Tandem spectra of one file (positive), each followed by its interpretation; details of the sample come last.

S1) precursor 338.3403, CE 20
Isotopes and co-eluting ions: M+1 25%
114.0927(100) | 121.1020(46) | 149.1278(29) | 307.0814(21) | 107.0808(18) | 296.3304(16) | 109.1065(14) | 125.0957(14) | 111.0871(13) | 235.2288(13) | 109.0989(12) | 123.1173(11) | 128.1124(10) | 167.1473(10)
Ion formula C22H44NO+; adduct and structure open. (p = 0.98). Retention 3.3 min.

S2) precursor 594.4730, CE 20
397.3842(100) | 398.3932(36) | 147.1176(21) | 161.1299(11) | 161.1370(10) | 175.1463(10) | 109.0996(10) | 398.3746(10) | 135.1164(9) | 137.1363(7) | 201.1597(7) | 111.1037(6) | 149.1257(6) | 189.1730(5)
Daucosterol, CCC(CCC(C)C1CCC2C3CC=C4CC(OC5OC(CO)C(O)C(O)C5O)CCC4(C)C3CCC12C)C(C)C or a close isomer (C35H60O6, [M+NH4]+). (p = 0.93). Retention 3.4 min.
Chance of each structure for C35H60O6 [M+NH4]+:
Daucosterol, CCC(CCC(C)C1CCC2C3CC=C4CC(OC5OC(CO)C(O)C(O)C5O)CCC4(C)C3CCC12C)C(C)C 0.45
CCC(CCC(C)C1CCC2(C)C3CC=C4CC(OC5OC(CO)C(O)C(O)C5O)CCC4C3CCC12C)C(C)C 0.08
CCC(CCC(C)C1CCC2C3CC=C4C(OC5OC(CO)C(O)C(O)C5O)CCCC4(C)C3CCC12C)C(C)C 0.06
CCC(CCC(C)C1CCC2C3CC=C4CC(OC5OC(OC)C(O)C(O)C5O)CCC4(C)C3CCC12C)C(C)C 0.04
not listed 0.37

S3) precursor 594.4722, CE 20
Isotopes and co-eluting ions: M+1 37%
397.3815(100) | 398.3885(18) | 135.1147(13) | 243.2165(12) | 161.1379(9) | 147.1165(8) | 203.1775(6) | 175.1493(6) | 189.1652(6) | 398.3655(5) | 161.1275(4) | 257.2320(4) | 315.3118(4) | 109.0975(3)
Ion C35H64NO6+, likely [M+NH4]+ of C35H60O6; structure open. (p = 0.75). Retention 3.4 min.

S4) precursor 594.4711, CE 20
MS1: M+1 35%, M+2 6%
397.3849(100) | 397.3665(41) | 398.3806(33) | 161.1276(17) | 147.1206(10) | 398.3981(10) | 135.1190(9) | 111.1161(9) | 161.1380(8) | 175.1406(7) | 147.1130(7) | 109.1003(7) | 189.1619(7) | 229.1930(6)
Ion formula C35H64NO6+; adduct and structure open. (p = 0.99). Retention 3.4 min.

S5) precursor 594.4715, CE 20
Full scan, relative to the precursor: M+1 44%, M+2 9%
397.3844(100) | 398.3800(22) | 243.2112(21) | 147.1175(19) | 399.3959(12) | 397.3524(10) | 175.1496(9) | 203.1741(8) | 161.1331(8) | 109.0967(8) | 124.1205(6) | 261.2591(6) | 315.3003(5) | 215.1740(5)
Ion formula C35H64NO6+; adduct and structure open. Likely class: Steroids and steroid derivatives. (p = 1.00). Retention 3.4 min.

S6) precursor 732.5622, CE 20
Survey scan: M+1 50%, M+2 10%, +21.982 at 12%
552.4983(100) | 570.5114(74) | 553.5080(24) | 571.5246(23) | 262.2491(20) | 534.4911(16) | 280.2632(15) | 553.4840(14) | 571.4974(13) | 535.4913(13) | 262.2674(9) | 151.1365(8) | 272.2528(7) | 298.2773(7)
Ion C40H78NO10+, likely [M+H]+ of C40H77NO10; structure open. (p = 0.91). Retention 3.6 min.

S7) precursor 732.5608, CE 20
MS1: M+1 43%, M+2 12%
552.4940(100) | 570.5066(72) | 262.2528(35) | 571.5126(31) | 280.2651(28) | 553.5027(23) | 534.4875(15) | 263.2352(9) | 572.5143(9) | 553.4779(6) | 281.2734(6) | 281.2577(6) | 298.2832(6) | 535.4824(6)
Ion C40H78NO10+, likely [M+H]+ of C40H77NO10; structure open. (p = 0.96). Retention 3.6 min.

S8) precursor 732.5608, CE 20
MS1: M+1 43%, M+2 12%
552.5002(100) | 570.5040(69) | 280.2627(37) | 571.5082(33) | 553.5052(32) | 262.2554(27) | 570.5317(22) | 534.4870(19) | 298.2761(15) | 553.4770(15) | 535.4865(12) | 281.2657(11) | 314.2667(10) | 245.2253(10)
Ion C40H78NO10+, likely [M+H]+ of C40H77NO10; structure open. (p = 0.97). Retention 3.6 min.

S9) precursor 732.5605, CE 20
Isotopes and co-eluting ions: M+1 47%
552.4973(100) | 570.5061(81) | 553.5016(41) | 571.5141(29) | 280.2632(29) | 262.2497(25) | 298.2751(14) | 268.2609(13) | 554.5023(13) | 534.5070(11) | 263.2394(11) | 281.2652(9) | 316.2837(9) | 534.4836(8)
Ion C40H78NO10+, likely [M+H]+ of C40H77NO10; structure open. (p = 0.96). Retention 3.7 min.

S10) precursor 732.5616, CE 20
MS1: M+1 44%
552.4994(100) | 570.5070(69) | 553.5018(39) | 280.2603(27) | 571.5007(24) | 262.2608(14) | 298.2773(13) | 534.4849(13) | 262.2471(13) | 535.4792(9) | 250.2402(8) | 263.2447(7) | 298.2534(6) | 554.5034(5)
Ion C40H78NO10+, likely [M+H]+ of C40H77NO10; structure open. (p = 0.91). Retention 3.7 min.

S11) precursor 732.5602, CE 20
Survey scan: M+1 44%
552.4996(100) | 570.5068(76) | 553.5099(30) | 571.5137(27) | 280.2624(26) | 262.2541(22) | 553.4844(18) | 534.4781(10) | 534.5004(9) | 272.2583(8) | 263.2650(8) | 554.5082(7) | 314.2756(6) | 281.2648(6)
Ion C40H78NO10+, likely [M+H]+ of C40H77NO10; structure open. (p = 0.95). Retention 3.7 min.

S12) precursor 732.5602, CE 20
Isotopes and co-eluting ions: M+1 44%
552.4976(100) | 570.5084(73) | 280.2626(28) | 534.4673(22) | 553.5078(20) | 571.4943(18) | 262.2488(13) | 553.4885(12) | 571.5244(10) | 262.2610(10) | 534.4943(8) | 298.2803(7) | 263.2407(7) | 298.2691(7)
Ion C40H78NO10+, likely [M+H]+ of C40H77NO10; structure open. Likely class: Sphingolipids. (p = 0.94). Retention 3.7 min.

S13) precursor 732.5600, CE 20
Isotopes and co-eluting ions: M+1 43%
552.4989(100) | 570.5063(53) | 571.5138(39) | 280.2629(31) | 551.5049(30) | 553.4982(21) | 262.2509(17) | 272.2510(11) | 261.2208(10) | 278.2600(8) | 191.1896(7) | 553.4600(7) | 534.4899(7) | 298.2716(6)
Ion C40H78NO10+, likely [M+H]+ of C40H77NO10; structure open. (p = 0.92). Retention 3.7 min.

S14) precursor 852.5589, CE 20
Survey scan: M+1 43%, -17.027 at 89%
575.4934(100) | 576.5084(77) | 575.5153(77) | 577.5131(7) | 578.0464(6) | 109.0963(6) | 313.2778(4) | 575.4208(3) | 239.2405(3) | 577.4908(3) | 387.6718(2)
Ion formula C43H83NO13P+; adduct and structure open. Likely class: Glycerophospholipids. This ion alone may not settle the call. (p = 0.95). Retention 3.7 min.

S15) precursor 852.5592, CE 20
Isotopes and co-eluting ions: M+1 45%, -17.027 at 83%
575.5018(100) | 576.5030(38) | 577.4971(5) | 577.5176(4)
PI 34:2, C43H79O13P, [M+NH4]+; phosphatidylinositol by its class-specific fragments. Only the total of carbons and double bonds is known. Retention 3.7 min.

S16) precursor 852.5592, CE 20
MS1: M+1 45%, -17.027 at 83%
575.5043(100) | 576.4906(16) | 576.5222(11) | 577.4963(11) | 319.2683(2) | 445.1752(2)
Lipid: PI 34:2 (C43H79O13P, [M+NH4]+). Sum composition; the individual chains are not resolved. Retention 3.7 min.

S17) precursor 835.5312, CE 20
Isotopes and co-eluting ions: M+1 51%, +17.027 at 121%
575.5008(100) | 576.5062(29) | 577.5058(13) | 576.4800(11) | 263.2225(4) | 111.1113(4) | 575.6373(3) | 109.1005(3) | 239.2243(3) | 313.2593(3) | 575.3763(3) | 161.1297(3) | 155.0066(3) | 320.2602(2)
Ion C43H80O13P+, likely [M+H]+ of C43H79O13P; structure open. (p = 0.92). Retention 3.7 min.

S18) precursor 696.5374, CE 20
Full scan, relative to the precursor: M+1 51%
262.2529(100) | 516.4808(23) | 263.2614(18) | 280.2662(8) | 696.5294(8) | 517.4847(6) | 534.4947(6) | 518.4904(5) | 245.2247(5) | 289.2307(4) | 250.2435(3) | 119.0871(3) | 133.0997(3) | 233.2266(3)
Ion formula C40H74NO8+; adduct and structure open. Likely class: Sphingolipids. (p = 1.00). Retention 3.8 min.

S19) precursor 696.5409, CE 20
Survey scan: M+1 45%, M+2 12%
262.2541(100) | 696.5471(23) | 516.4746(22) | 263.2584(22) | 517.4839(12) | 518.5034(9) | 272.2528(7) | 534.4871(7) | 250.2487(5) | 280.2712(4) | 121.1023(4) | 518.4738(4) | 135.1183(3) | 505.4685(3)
Ion formula C40H74NO8+; adduct and structure open. (p = 1.00). Retention 3.8 min.

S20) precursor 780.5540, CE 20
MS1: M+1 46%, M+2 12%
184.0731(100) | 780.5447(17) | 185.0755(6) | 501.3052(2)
Ion C44H79NO8P+, likely [M+H]+ of C44H78NO8P; structure open. Likely class: Glycerophospholipids. (p = 0.91). Retention 3.8 min.

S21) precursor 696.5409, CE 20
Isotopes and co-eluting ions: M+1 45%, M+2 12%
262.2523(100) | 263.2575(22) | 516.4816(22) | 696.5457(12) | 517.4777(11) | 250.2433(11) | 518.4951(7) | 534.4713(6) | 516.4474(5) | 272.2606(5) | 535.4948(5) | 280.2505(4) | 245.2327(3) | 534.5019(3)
Ion formula C40H74NO8+; adduct and structure open. (p = 1.00). Retention 3.8 min.

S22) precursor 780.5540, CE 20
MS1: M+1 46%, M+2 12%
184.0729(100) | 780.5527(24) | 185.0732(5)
Ion C44H79NO8P+, likely [M+H]+ of C44H78NO8P; structure open. (p = 1.00). Retention 3.8 min.

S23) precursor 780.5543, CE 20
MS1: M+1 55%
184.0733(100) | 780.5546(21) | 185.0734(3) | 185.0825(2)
[M+H]+ of PC 36:5, C44H78NO8P (rule-based lipid annotation). Retention 3.8 min.

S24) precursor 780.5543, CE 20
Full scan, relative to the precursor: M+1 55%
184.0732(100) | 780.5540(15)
Ion C44H79NO8P+, likely [M+H]+ of C44H78NO8P; structure open. (p = 0.96). Retention 3.8 min.

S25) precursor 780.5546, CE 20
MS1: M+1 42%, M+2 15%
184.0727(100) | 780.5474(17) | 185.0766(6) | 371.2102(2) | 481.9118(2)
Lipid: PC 36:5 (C44H78NO8P, [M+H]+). Retention 3.8 min.

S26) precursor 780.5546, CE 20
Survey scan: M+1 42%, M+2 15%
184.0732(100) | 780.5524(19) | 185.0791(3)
Level 3: PC 36:5 | C44H78NO8P | [M+H]+. Sum composition; the individual chains are not resolved. Retention 3.8 min.

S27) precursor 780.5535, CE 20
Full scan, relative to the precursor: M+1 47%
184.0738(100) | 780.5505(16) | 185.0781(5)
Ion C44H79NO8P+, likely [M+H]+ of C44H78NO8P; structure open. (p = 0.93). Retention 3.8 min.

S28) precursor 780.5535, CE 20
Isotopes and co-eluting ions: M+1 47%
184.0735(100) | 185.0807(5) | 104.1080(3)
phosphatidylcholine; PC 36:5; C44H78NO8P; [M+H]+. Retention 3.9 min.

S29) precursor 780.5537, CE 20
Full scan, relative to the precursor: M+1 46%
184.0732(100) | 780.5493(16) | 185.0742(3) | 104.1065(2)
Level 3: PC 36:5 | C44H78NO8P | [M+H]+. Retention 3.9 min.

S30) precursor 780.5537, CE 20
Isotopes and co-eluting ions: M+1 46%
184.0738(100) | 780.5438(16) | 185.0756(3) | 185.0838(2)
Ion C44H79NO8P+, likely [M+H]+ of C44H78NO8P; structure open. (p = 0.90). Retention 3.9 min.

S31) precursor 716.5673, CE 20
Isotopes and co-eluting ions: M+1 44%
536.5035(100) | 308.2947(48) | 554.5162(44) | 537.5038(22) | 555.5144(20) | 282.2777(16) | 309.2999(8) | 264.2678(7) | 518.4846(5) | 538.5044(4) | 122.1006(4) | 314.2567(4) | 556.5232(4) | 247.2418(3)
Ion formula C40H78NO9+; adduct and structure open. (p = 0.99). Retention 3.9 min.

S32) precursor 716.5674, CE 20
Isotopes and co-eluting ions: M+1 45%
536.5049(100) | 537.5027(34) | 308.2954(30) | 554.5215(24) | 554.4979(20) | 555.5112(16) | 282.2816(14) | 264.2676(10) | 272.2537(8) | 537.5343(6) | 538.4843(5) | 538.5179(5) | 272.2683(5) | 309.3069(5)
Ion C40H78NO9+, likely [M+H]+ of C40H77NO9; structure open. Likely class: Sphingolipids. (p = 0.95). Retention 3.9 min.

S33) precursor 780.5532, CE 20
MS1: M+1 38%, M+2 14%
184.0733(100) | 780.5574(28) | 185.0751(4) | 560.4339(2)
Level 3: PC 36:5 | C44H78NO8P | [M+H]+. Only the total of carbons and double bonds is known. Retention 3.9 min.

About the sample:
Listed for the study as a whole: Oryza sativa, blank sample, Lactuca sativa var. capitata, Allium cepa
Acquired on: Waters Xevo G2 Q-Tof
This injection: organism: Allium cepa; tissue: bulb
Dataset: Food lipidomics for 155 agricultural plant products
